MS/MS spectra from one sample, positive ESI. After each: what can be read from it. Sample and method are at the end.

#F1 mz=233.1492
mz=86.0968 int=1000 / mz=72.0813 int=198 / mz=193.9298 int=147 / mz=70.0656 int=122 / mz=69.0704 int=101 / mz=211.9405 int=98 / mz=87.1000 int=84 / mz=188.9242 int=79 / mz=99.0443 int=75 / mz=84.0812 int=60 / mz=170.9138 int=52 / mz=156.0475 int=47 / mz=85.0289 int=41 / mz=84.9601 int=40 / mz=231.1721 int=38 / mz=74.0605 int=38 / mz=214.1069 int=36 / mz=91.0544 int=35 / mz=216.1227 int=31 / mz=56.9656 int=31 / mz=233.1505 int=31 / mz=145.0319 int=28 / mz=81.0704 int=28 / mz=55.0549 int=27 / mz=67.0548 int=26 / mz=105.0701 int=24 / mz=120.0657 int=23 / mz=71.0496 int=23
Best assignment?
The ion is C10H21N2O4+. Class: Carboxylic acids and derivatives. Confidence 0.99. RT = 1.3 min.
Annotated peaks: 233.1505 C10H21N2O4+ precursor; 99.0443 C5H7O2+; 86.0968 C5H12N+; 85.0289 C4H5O2+; 84.0812 C5H10N+; 72.0813 C4H10N+; 70.0656 C4H8N+; 69.0704 C5H9+

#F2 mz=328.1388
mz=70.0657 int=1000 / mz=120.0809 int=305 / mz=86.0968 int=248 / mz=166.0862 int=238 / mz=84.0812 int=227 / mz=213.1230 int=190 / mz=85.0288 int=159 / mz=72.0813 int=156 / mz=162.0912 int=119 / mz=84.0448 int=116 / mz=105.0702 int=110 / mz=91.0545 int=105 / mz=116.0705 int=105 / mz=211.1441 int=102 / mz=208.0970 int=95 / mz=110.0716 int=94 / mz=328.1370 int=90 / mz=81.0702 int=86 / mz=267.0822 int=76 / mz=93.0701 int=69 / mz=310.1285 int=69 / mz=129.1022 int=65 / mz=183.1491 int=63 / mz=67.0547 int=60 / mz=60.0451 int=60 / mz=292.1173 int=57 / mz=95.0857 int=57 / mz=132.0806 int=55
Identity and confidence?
C15H22NO7+; most likely C15H21NO7 as [M+H]+. No structure assigned. Confidence 0.94. RT = 1.4 min.
Annotated peaks: 328.1370 C15H22NO7+ precursor; 310.1285 C15H20NO6+; 292.1173 C15H18NO5+; 208.0970 C11H14NO3+; 166.0862 C9H12NO2+; 162.0912 C10H12NO+; 132.0806 C9H10N+; 120.0809 C8H10N+; 116.0705 C5H10NO2+; 105.0702 C8H9+; 95.0857 C7H11+; 93.0701 C7H9+; 91.0545 C7H7+; 86.0968 C5H12N+; 85.0288 C4H5O2+; 84.0812 C5H10N+; 84.0448 C4H6NO+; 81.0702 C6H9+; 72.0813 C4H10N+; 70.0657 C4H8N+; 67.0547 C5H7+; 60.0451 C2H6NO+
Chance of each structure for C15H21NO7 [M+H]+: O=CC(NC(Cc1ccccc1)C(=O)O)C(O)C(O)C(O)CO: 0.22; O=C(O)C(Cc1ccccc1)NC1OC(CO)C(O)C(O)C1O (in silico): 0.08; not listed: 0.70

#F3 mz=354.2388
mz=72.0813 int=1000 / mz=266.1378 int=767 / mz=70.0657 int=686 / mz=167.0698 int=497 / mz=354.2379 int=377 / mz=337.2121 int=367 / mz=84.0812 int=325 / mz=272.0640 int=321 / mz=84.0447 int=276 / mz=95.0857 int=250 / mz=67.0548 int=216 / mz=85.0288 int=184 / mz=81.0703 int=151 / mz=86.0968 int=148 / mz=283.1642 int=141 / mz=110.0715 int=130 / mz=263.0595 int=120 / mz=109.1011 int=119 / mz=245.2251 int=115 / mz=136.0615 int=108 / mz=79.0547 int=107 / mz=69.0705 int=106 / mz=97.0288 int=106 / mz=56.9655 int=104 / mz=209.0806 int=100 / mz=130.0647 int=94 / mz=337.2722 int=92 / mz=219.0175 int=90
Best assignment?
Best ion formula, uncertain: C18H32N3O4+. Confidence 0.68. RT = 1.1 min.
Annotated peaks: 354.2379 C18H32N3O4+ precursor; 337.2121 C18H29N2O4+; 283.1642 C14H23N2O4+; 266.1378 C14H20NO4+; 209.0806 C11H13O4+; 167.0698 C9H11O3+; 136.0615 C4H10NO4+; 130.0647 C9H8N+; 110.0715 C5H8N3+; 109.1011 C8H13+; 97.0288 C5H5O2+; 95.0857 C7H11+; 86.0968 C5H12N+; 85.0288 C4H5O2+; 84.0812 C5H10N+; 84.0447 C4H6NO+; 81.0703 C6H9+; 79.0547 C6H7+; 72.0813 C4H10N+; 70.0657 C4H8N+; 69.0705 C5H9+; 67.0548 C5H7+
Chance of each structure for C18H31N3O4 [M+H]+: COc1cc(CCC(=O)NCCCNCCCCN)cc(OC)c1O (in silico): 0.16; not listed: 0.84

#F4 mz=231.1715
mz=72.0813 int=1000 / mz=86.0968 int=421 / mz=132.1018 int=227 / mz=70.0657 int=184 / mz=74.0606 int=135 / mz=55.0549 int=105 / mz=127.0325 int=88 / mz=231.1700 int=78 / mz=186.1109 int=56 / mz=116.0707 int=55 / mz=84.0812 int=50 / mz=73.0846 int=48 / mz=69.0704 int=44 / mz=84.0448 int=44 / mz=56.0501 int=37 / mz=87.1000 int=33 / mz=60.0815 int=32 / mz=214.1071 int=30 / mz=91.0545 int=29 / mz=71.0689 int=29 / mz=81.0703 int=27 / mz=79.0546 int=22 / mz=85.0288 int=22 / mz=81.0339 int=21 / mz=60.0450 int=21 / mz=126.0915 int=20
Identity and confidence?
Formula C11H22N2O3, ion [M+H]+. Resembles ValylIsoleucine (CCC(C)C(NC(=O)C(N)C(C)C)C(=O)O) but not peak for peak; possibly an isomer. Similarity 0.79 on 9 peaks. RT = 2.2 min.
Annotated peaks: 231.1700 C11H23N2O3+ precursor; 132.1018 C6H14NO2+; 116.0707 C5H10NO2+; 86.0968 C5H12N+; 84.0812 C5H10N+; 74.0606 C3H8NO+; 72.0813 C4H10N+; 70.0657 C4H8N+; 55.0549 C4H7+

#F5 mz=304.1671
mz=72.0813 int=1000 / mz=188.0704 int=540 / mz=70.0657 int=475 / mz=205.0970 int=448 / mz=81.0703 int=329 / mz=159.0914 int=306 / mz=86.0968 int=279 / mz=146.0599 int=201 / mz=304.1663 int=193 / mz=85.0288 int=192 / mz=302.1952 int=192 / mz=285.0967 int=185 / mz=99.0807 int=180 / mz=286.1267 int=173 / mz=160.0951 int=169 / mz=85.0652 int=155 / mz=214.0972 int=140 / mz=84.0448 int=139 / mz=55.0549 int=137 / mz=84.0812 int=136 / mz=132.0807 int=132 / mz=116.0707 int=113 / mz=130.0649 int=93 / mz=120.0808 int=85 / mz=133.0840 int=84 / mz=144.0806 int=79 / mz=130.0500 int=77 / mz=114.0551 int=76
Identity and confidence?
[M+H]+ of C16H21N3O3. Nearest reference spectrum Val-trp, CC(C)C(N)C(=O)NC(Cc1c[nH]c2ccccc12)C(=O)O; the fit is partial, so an isomer is as likely. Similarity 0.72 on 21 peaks. RT = 2.3 min.
Annotated peaks: 304.1663 C16H22N3O3+ precursor; 205.0970 C11H13N2O2+; 188.0704 C11H10NO2+; 159.0914 C10H11N2+; 146.0599 C9H8NO+; 144.0806 C10H10N+; 132.0807 C9H10N+; 130.0649 C9H8N+; 120.0808 C8H10N+; 116.0707 C5H10NO2+; 86.0968 C5H12N+; 84.0812 C5H10N+; 84.0448 C4H6NO+; 72.0813 C4H10N+; 70.0657 C4H8N+; 55.0549 C4H7+

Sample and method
Species: Mus musculus
Acquired on: Q Exactive Plus
Study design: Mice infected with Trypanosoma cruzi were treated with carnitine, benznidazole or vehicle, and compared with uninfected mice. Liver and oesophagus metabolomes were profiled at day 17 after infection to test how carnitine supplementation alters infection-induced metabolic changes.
Sample: strain: C3H/HeJ; material: liver; method: C8 column, positive mode, Q Exactive Plus; treatment: infected, vehicle (water); health: acute Chagas disease; time: 17 days after infection
Project: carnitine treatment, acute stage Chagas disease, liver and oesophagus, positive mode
